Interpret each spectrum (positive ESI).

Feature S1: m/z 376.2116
165.091 : 100% [C10H13O2+]
203.107 : 20% [C13H15O2+]
301.179 : 16% [C19H25O3+]
283.169 : 13% [C19H23O2+]
177.091 : 8% [C11H13O2+]
189.091 : 7% [C12H13O2+]
149.096 : 6% [C10H13O+]
205.122 : 6% [C13H17O2+]
125.096 : 5% [C8H13O+]
376.216 : 5% [C21H30NO5+ (precursor)]
97.101 : 5% [C7H13+]
166.094 : 5%
273.184 : 5% [C18H25O2+]
158.082 : 5% [C7H12NO3+]
137.096 : 4% [C9H13O+]
93.070 : 4% [C7H9+]
191.106 : 4% [C12H15O2+]
Interpretation: Composition C21H30NO5+; not identified further. Confidence 0.96. RT = 260 s

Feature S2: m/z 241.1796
121.101 : 100% [C9H13+]
93.070 : 80% [C7H9+]
95.085 : 71% [C7H11+]
159.117 : 69% [C12H15+]
205.122 : 64%
81.070 : 62% [C6H9+]
107.085 : 60% [C8H11+]
177.164 : 59% [C13H21+]
67.055 : 46% [C5H7+]
177.128 : 45% [C12H17O+]
135.117 : 42% [C10H15+]
163.148 : 38% [C12H19+]
187.148 : 38% [C14H19+]
205.158 : 35% [C14H21O+]
109.101 : 35% [C8H13+]
79.054 : 34% [C6H7+]
69.070 : 33% [C5H9+]
145.101 : 29% [C11H13+]
Interpretation: Composition C14H25O3+; not identified further. Another ion of the same compound would help confirm this. Confidence 0.98. RT = 260 s

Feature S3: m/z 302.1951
209.153 : 100% [C13H21O2+]
85.028 : 99% [C4H5O2+]
245.175 : 61% [C13H25O4+]
284.185 : 47% [C15H26NO4+]
191.143 : 45% [C13H19O+]
149.133 : 43% [C11H17+]
238.180 : 37% [C14H24NO2+]
95.085 : 29% [C7H11+]
256.191 : 28% [C14H26NO3+]
173.133 : 25% [C13H17+]
163.148 : 23% [C12H19+]
81.070 : 22% [C6H9+]
93.070 : 20% [C7H9+]
107.085 : 19% [C8H11+]
147.117 : 16% [C11H15+]
109.101 : 16% [C8H13+]
243.159 : 13% [C13H23O4+]
153.091 : 13% [C9H13O2+]
Interpretation: C15H28NO5+; most likely C15H27NO5 as [M+H]+. No structure assigned. Confidence 0.83. RT = 261 s.
Structure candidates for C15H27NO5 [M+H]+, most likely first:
  0.22 O=C(O)CCCCCCCCCCCC(=O)NCC(=O)O (in silico)
  0.78 none of these

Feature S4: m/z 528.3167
299.236 : 100% [C21H31O+]
281.226 : 78% [C21H29+]
141.018 : 43% [C6H5O4+]
317.248 : 32% [C21H33O2+]
255.211 : 22% [C19H27+]
81.070 : 15% [C6H9+]
133.101 : 14% [C10H13+]
185.133 : 13% [C14H17+]
159.117 : 13% [C12H15+]
431.296 : 13%
159.029 : 11% [C6H7O5+]
173.132 : 11% [C13H17+]
135.117 : 10% [C10H15+]
149.133 : 10% [C11H17+]
161.132 : 10% [C12H17+]
151.112 : 9% [C10H15O+]
353.231 : 9% [C20H33O5+]
273.221 : 6% [C19H29O+]
Interpretation: C27H46NO9+; most likely C27H42O9 as [M+NH4]+. No structure assigned. Class: Steroids and steroid derivatives. Confidence 0.98. RT = 262 s

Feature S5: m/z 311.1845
85.028 : 100% [C4H5O2+]
275.164 : 59% [C17H23O3+]
257.153 : 39% [C17H21O2+]
130.050 : 32%
293.175 : 31% [C17H25O4+]
229.158 : 24% [C16H21O+]
81.070 : 24% [C6H9+]
247.170 : 20% [C16H23O2+]
95.086 : 18% [C7H11+]
84.044 : 17%
211.148 : 16% [C16H19+]
145.101 : 16% [C11H13+]
121.101 : 16% [C9H13+]
131.086 : 15% [C10H11+]
311.183 : 15% [C17H27O5+ (precursor)]
239.143 : 14% [C17H19O+]
93.070 : 14% [C7H9+]
107.086 : 14% [C8H11+]
Interpretation: Composition C17H27O5+; not identified further. Another ion of the same compound would help confirm this. Confidence 0.96. RT = 262 s

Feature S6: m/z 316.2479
85.028 : 100% [C4H5O2+]
316.248 : 42% [C17H34NO4+ (precursor)]
257.175 : 13% [C14H25O4+]
60.081 : 9% [C3H10N+]
137.132 : 7%
Interpretation: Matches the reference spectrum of CAR 10:0: C17H33NO4, ion [M+H]+. RT = 263 s

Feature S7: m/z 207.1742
189.164 : 100% [C14H21+]
207.174 : 79% [C14H23O+ (precursor)]
133.101 : 45% [C10H13+]
119.086 : 33% [C9H11+]
95.085 : 27% [C7H11+]
147.117 : 27% [C11H15+]
81.070 : 26% [C6H9+]
84.960 : 25%
109.101 : 25% [C8H13+]
107.085 : 20% [C8H11+]
93.070 : 18% [C7H9+]
123.117 : 17% [C9H15+]
67.055 : 16% [C5H7+]
121.101 : 16% [C9H13+]
91.054 : 15% [C7H7+]
105.070 : 14% [C8H9+]
163.148 : 13% [C12H19+]
143.997 : 12%
Interpretation: Level 3: related to the [M+H]+ ion of b-Caryophyllene oxide, C=C1CCC2OC2(C)CCC2C1CC2(C)C, with -CH2 (-14.0157 Da). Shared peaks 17, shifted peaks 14. That gives C14H22O ([M+H]+). Likely change: one CH2 fewer (demethylated form or lower homolog). Treat the relationship as a lead only. RT = 263 s

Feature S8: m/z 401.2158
207.174 : 100% [C14H23O+]
189.164 : 95% [C14H21+]
133.101 : 30% [C10H13+]
95.085 : 30% [C7H11+]
81.070 : 23% [C6H9+]
109.101 : 21% [C8H13+]
119.085 : 21% [C9H11+]
121.101 : 21% [C9H13+]
85.029 : 20% [C4H5O2+]
123.117 : 20% [C9H15+]
69.070 : 20% [C5H9+]
97.101 : 17% [C7H13+]
225.185 : 17% [C14H25O2+]
161.133 : 16% [C12H17+]
147.117 : 15% [C11H15+]
83.086 : 15% [C6H11+]
93.070 : 14% [C7H9+]
107.085 : 13% [C8H11+]
Interpretation: Composition C20H33O8+; not identified further. Confidence 0.91. RT = 264 s

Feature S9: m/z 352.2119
85.028 : 100% [C4H5O2+]
191.107 : 70% [C12H15O2+]
293.138 : 51% [C16H21O5+]
352.213 : 32% [C19H30NO5+ (precursor)]
209.117 : 25% [C12H17O3+]
189.091 : 11% [C12H13O2+]
192.109 : 5%
122.027 : 4%
Interpretation: Composition C19H30NO5+; not identified further. Confidence 0.98. RT = 264 s

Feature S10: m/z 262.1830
245.157 : 100% [C13H25O2S+]
149.133 : 89% [C11H17+]
167.143 : 66% [C11H19O+]
61.011 : 28% [C2H5S+]
83.086 : 27% [C6H11+]
69.070 : 18% [C5H9+]
185.154 : 18% [C11H21O2+]
93.070 : 15% [C7H9+]
121.101 : 13% [C9H13+]
107.086 : 13% [C8H11+]
81.070 : 13% [C6H9+]
111.080 : 12% [C7H11O+]
97.065 : 12% [C6H9O+]
95.086 : 11% [C7H11+]
109.101 : 9% [C8H13+]
55.055 : 8% [C4H7+]
246.160 : 7%
157.105 : 7% [C9H17S+]
Interpretation: Ion C13H28NO2S+; neutral C13H27NO2S, RDBE 1; structure open. RT = 266 s

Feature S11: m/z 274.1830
169.105 : 100% [C10H17S+]
229.126 : 80% [C12H21O2S+]
257.157 : 65% [C14H25O2S+]
69.070 : 55% [C5H9+]
95.085 : 48% [C7H11+]
211.115 : 38% [C12H19OS+]
81.070 : 37% [C6H9+]
161.132 : 35% [C12H17+]
145.032 : 34% [C6H9O2S+]
127.021 : 29% [C6H7OS+]
137.132 : 26% [C10H17+]
119.086 : 17% [C9H11+]
183.120 : 17% [C11H19S+]
61.011 : 15% [C2H5S+]
135.117 : 14% [C10H15+]
85.011 : 12% [C4H5S+]
133.101 : 11% [C10H13+]
83.086 : 11% [C6H11+]
Interpretation: Composition C14H28NO2S+; not identified further. Confidence 0.93. RT = 267 s

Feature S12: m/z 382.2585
382.259 : 100% [C21H36NO5+ (precursor)]
85.028 : 34% [C4H5O2+]
161.132 : 33% [C12H17+]
119.085 : 31% [C9H11+]
95.085 : 28% [C7H11+]
60.081 : 21% [C3H10N+]
91.054 : 18% [C7H7+]
81.070 : 18% [C6H9+]
133.101 : 17% [C10H13+]
213.076 : 16% [C10H13O5+]
105.070 : 15% [C8H9+]
93.070 : 15% [C7H9+]
135.117 : 11% [C10H15+]
71.049 : 10% [C4H7O+]
79.054 : 9% [C6H7+]
67.055 : 9% [C5H7+]
107.085 : 8% [C8H11+]
144.102 : 8% [C7H14NO2+]
Interpretation: Fragments are those of a acylcarnitine. Mass fits CAR 14:3;O, C21H35NO5, as [M+H]+. RT = 267 s

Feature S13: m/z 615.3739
385.310 : 100% [C26H41O2+]
403.321 : 27% [C26H43O3+]
129.091 : 24% [C7H13O2+]
367.300 : 18%
349.289 : 18%
253.195 : 13% [C19H25+]
386.313 : 12%
145.101 : 10% [C11H13+]
95.086 : 10% [C7H11+]
159.117 : 10% [C12H15+]
323.272 : 10% [C24H35+]
227.180 : 8% [C17H23+]
141.018 : 8% [C6H5O4+]
161.132 : 8% [C12H17+]
213.164 : 8% [C16H21+]
135.117 : 7% [C10H15+]
215.180 : 7% [C16H23+]
81.070 : 7% [C6H9+]
Interpretation: C32H55O11+; most likely C32H54O11 as [M+H]+. No structure assigned. Class: Steroids and steroid derivatives. Confidence 0.96. RT = 268 s

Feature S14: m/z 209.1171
209.117 : 100% [C12H17O3+ (precursor)]
153.055 : 49% [C8H9O3+]
139.039 : 32% [C7H7O3+]
135.044 : 20% [C8H7O2+]
84.960 : 7%
57.070 : 7% [C4H9+]
191.107 : 4% [C12H15O2+]
121.029 : 4% [C7H5O2+]
143.997 : 3%
107.085 : 3% [C8H11+]
190.108 : 2%
93.070 : 2% [C7H9+]
79.054 : 2% [C6H7+]
Interpretation: Composition C12H17O3+; not identified further. Confidence 1.00. RT = 268 s

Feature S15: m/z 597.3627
385.310 : 100% [C26H41O2+]
367.300 : 26% [C26H39O+]
349.289 : 25%
159.117 : 14% [C12H15+]
129.091 : 13% [C7H13O2+]
183.117 : 11% [C14H15+]
253.195 : 11% [C19H25+]
113.096 : 11% [C7H13O+]
201.164 : 10% [C15H21+]
95.085 : 9% [C7H11+]
215.177 : 8%
157.101 : 8% [C12H13+]
135.117 : 8% [C10H15+]
274.875 : 7%
145.101 : 7% [C11H13+]
229.195 : 7% [C17H25+]
107.085 : 7% [C8H11+]
109.102 : 6% [C8H13+]
Interpretation: Composition C32H53O10+; not identified further. Class: Steroids and steroid derivatives. Confidence 0.95. RT = 268 s.
Structure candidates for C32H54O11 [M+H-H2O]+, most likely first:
  0.12 CC(CCC(CCO)OC1OC(C(=O)O)C(O)C(O)C1O)C1CCC2C3C(O)CC4CC(O)CCC4(C)C3CC(O)C12C (in silico)
  0.88 none of these

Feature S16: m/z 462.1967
209.117 : 100% [C12H17O3+]
251.128 : 62% [C14H19O4+]
269.138 : 19% [C14H21O5+]
210.121 : 5%
252.131 : 4%
Interpretation: C20H32NO11+; most likely C20H28O11 as [M+NH4]+. No structure assigned. Confidence 0.99. RT = 269 s

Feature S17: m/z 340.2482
85.029 : 100% [C4H5O2+]
340.248 : 82% [C19H34NO4+ (precursor)]
60.081 : 14% [C3H10N+]
161.133 : 13% [C12H17+]
281.174 : 10% [C16H25O4+]
179.143 : 10% [C12H19O+]
Interpretation: Level 3: CAR 12:2 | C19H33NO4 | [M+H]+. RT = 269 s

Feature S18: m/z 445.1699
209.117 : 100% [C12H17O3+]
251.128 : 34% [C14H19O4+]
269.138 : 10% [C14H21O5+]
210.120 : 6%
Interpretation: C20H29O11+; most likely C20H28O11 as [M+H]+. No structure assigned. Confidence 0.90. RT = 270 s.
Structure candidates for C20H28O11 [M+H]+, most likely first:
  0.11 CCCCCc1oc(CCC(=O)OC2OC(C(=O)O)C(O)C(O)C2O)c(C(=O)O)c1C (in silico)
  0.89 none of these

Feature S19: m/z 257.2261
81.070 : 100% [C6H9+]
137.133 : 97% [C10H17+]
95.086 : 95% [C7H11+]
161.133 : 64% [C12H17+]
257.226 : 54% [C19H29+ (precursor)]
119.086 : 33% [C9H11+]
67.055 : 32% [C5H7+]
135.117 : 28% [C10H15+]
133.101 : 24% [C10H13+]
105.070 : 18% [C8H9+]
93.070 : 18% [C7H9+]
121.101 : 17% [C9H13+]
147.117 : 16% [C11H15+]
83.086 : 15% [C6H11+]
69.070 : 15% [C5H9+]
175.148 : 15% [C13H19+]
109.101 : 14% [C8H13+]
179.143 : 14%
Interpretation: Composition C19H29+; not identified further. Confidence 0.96. RT = 270 s

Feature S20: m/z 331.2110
277.179 : 100% [C17H25O3+]
295.190 : 33% [C17H27O4+]
259.169 : 28% [C17H23O2+]
81.070 : 20% [C6H9+]
95.086 : 19% [C7H11+]
130.050 : 19%
313.202 : 18% [C17H29O5+]
85.028 : 17% [C4H5O2+]
162.022 : 16%
121.101 : 16% [C9H13+]
133.101 : 15% [C10H13+]
249.185 : 15% [C16H25O2+]
213.164 : 14% [C16H21+]
109.101 : 13% [C8H13+]
231.174 : 13% [C16H23O+]
107.085 : 13% [C8H11+]
122.027 : 13%
93.070 : 12% [C7H9+]
Interpretation: C17H31O6+; most likely C17H30O6 as [M+H]+. No structure assigned. Confidence 0.96. RT = 270 s

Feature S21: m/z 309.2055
85.028 : 100% [C4H5O2+]
273.185 : 36% [C18H25O2+]
291.195 : 33% [C18H27O3+]
81.070 : 31% [C6H9+]
121.101 : 26% [C9H13+]
245.153 : 22% [C16H21O2+]
95.086 : 21% [C7H11+]
93.070 : 21% [C7H9+]
107.085 : 19% [C8H11+]
133.101 : 18% [C10H13+]
131.086 : 15% [C10H11+]
245.191 : 15% [C17H25O+]
145.101 : 14% [C11H13+]
109.101 : 14% [C8H13+]
119.086 : 14% [C9H11+]
67.054 : 13% [C5H7+]
231.137 : 13% [C15H19O2+]
255.173 : 13% [C18H23O+]
Interpretation: Composition C18H29O4+; not identified further. Confidence 0.98. RT = 271 s

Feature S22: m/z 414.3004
414.300 : 100% [C26H40NO3+ (precursor)]
76.040 : 98% [C2H6NO2+]
339.268 : 65% [C24H35O+]
201.164 : 54% [C15H21+]
321.257 : 49% [C24H33+]
158.081 : 43% [C7H12NO3+]
107.086 : 40% [C8H11+]
215.179 : 39% [C16H23+]
161.133 : 38% [C12H17+]
175.148 : 30% [C13H19+]
81.070 : 29% [C6H9+]
133.101 : 29% [C10H13+]
135.117 : 29% [C10H15+]
121.101 : 28% [C9H13+]
147.117 : 26% [C11H15+]
159.117 : 23% [C12H15+]
95.085 : 23% [C7H11+]
149.133 : 23% [C11H17+]
Interpretation: Composition C26H40NO3+; not identified further. Confidence 1.00. RT = 271 s

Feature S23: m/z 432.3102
414.301 : 100% [C26H40NO3+]
161.133 : 45% [C12H17+]
76.040 : 44% [C2H6NO2+]
339.269 : 35% [C24H35O+]
201.164 : 32% [C15H21+]
321.257 : 30% [C24H33+]
158.081 : 25% [C7H12NO3+ (piece *C(C)CCC(=O)NCC(=O)O)]
175.148 : 25% [C13H19+]
81.070 : 24% [C6H9+]
147.117 : 24% [C11H15+]
215.180 : 22% [C16H23+]
95.086 : 22% [C7H11+]
135.117 : 21% [C10H15+]
121.101 : 19% [C9H13+]
107.085 : 19% [C8H11+]
119.086 : 18% [C9H11+]
133.101 : 17% [C10H13+]
255.211 : 17%
Interpretation: [M+H-H2O]+, C26H43NO5, CC(CCC(=O)NCC(=O)O)C1CCC2C3C(O)CC4CC(O)CCC4(C)C3CCC12C, Glycoursodeoxycholic acid [level 2]. (Steroids and steroid derivatives). RT = 272 s

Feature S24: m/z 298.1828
161.132 : 100% [C12H17+]
119.085 : 59% [C9H11+]
105.070 : 43% [C8H9+]
79.054 : 42% [C6H7+]
95.086 : 39% [C7H11+]
93.070 : 39% [C7H9+]
115.058 : 38% [C6H11S+]
91.054 : 38% [C7H7+]
81.070 : 36% [C6H9+]
133.101 : 33% [C10H13+]
67.055 : 32% [C5H7+]
109.101 : 28% [C8H13+]
281.156 : 26% [C16H25O2S+]
107.085 : 23% [C8H11+]
121.101 : 22% [C9H13+]
159.117 : 16% [C12H15+]
97.011 : 16% [C5H5S+]
221.136 : 13%
Interpretation: Formula only (level 4): ion C16H28NO2S+; adduct uncertain. RT = 272 s

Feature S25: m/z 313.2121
130.050 : 100% [C5H8NO3+]
147.076 : 44% [C5H11N2O3+]
129.066 : 29% [C5H9N2O2+]
313.212 : 25% [C16H29N2O4+ (precursor)]
84.044 : 22% [C4H6NO+]
85.028 : 20% [C4H5O2+]
167.143 : 17% [C11H19O+]
83.086 : 12% [C6H11+]
149.132 : 12% [C11H17+]
101.071 : 10% [C4H9N2O+]
184.169 : 9% [C11H22NO+]
93.070 : 9% [C7H9+]
81.070 : 8% [C6H9+]
95.086 : 8% [C7H11+]
277.180 : 7%
83.060 : 7% [C4H7N2+]
296.186 : 7% [C16H26NO4+]
121.101 : 7% [C9H13+]
Interpretation: Composition C16H29N2O4+; not identified further. Class: Carboxylic acids and derivatives. Confidence 1.00. RT = 273 s

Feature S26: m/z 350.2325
85.029 : 100% [C4H5O2+]
161.133 : 20% [C12H17+]
350.233 : 19% [C20H32NO4+ (precursor)]
291.159 : 16% [C17H23O4+]
105.070 : 7% [C8H9+]
133.101 : 7% [C10H13+]
81.070 : 7% [C6H9+]
147.081 : 7% [C10H11O+]
189.127 : 6% [C13H17O+]
95.085 : 6% [C7H11+]
119.086 : 6% [C9H11+]
107.086 : 6% [C8H11+]
60.081 : 5% [C3H10N+]
93.070 : 5% [C7H9+]
Interpretation: Composition C20H32NO4+; not identified further. Confidence 0.99. RT = 273 s

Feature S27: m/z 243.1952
95.086 : 100% [C7H11+]
81.070 : 74% [C6H9+]
109.101 : 57% [C8H13+]
67.055 : 41% [C5H7+]
123.117 : 32% [C9H15+]
189.164 : 30% [C14H21+]
97.101 : 28% [C7H13+]
83.086 : 22% [C6H11+]
69.070 : 21% [C5H9+]
178.975 : 21%
55.055 : 20% [C4H7+]
133.101 : 19% [C10H13+]
160.965 : 19%
132.969 : 17%
207.174 : 16% [C14H23O+]
179.179 : 14% [C13H23+]
119.085 : 13% [C9H11+]
197.190 : 11% [C13H25O+]
Interpretation: C14H27O3+; most likely C14H26O3 as [M+H]+. No structure assigned. Confidence 0.89. RT = 274 s.
Structure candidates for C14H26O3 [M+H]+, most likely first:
  0.12 13-keto myristic acid, CC(=O)CCCCCCCCCCCC(=O)O
  0.88 none of these

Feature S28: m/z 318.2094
77.006 : 100% [C2H5OS+]
94.032 : 94% [C2H8NOS+]
95.086 : 11% [C7H11+]
81.070 : 10% [C6H9+]
76.022 : 9% [C2H6NS+]
109.101 : 9% [C8H13+]
165.164 : 8% [C12H21+]
318.209 : 6% [C16H32NO3S+ (precursor)]
67.055 : 5% [C5H7+]
189.164 : 5% [C14H21+]
133.101 : 4% [C10H13+]
Interpretation: Composition C16H32NO3S+; not identified further. Confidence 0.96. RT = 274 s

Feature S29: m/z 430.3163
430.316 : 100% [C23H44NO6+ (precursor)]
121.101 : 26% [C9H13+]
85.028 : 22% [C4H5O2+]
109.101 : 16% [C8H13+]
191.179 : 16% [C14H23+]
135.117 : 15% [C10H15+]
95.086 : 13% [C7H11+]
60.081 : 13% [C3H10N+]
209.190 : 13% [C14H25O+]
81.070 : 12% [C6H9+]
127.112 : 9% [C8H15O+]
67.055 : 8% [C5H7+]
93.070 : 7% [C7H9+]
107.085 : 7% [C8H11+]
144.102 : 6% [C7H14NO2+]
69.070 : 6% [C5H9+]
227.201 : 5% [C14H27O2+]
57.070 : 5% [C4H9+]
Interpretation: Level 3: CAR 16:1;O2 | C23H43NO6 | [M+H]+. RT = 274 s

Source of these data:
Species: Homo sapiens
Mass spectrometer: Q Exactive
Sample: method: C18 RP-UHPLC, positive mode, Q Exactive; material: urine
Title: IIN - Seed Urine Data
